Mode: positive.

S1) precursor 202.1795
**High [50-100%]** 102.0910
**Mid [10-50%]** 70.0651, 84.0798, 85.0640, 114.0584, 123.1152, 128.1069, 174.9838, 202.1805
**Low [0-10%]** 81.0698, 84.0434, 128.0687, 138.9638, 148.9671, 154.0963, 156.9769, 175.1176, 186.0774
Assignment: The ion is C11H24NO2+. (p = 0.99). Elutes at 0.3 min.
Fragment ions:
70.0651 C4H8N+
81.0698 C6H9+
84.0434 C4H6NO+
84.0798 C5H10N+
85.0640 C5H9O+
102.0910 C5H12NO+
123.1152 C9H15+
128.1069 C7H14NO+
202.1805 precursor
Candidates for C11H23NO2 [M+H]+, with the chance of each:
4-Hydroxy-1-(2-hydroxyethyl)-2,2,6,6-tetramethylpiperidine, CC1(C)CC(O)CC(C)(C)N1CCO, p=0.15
none of these, p=0.85

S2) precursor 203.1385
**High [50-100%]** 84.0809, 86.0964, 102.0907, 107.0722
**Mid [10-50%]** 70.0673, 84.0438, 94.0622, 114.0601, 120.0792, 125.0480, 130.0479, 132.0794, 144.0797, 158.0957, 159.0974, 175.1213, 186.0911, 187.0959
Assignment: The ion is C9H19N2O3+. (p = 0.97). Elutes at 0.4 min.
Fragment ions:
84.0438 C4H6NO+
84.0809 C5H10N+
86.0964 C5H12N+
102.0907 C5H12NO+
107.0722 C7H9N+•
130.0479 C5H8NO3+
132.0794 C9H10N+

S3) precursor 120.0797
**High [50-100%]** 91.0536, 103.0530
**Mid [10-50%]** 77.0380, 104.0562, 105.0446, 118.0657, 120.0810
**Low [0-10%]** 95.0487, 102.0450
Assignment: The ion is C8H10N+. (p = 1.00). Elutes at 0.5 min.
Fragment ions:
77.0380 C6H5+
91.0536 C7H7+
103.0530 C8H7+

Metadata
Species: Homo sapiens
MS platform: maXis
Preparation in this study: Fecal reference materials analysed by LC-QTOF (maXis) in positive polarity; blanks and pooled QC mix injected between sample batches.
Material: homogenized human fecal material
Method: positive polarity, maXis Q-TOF
Data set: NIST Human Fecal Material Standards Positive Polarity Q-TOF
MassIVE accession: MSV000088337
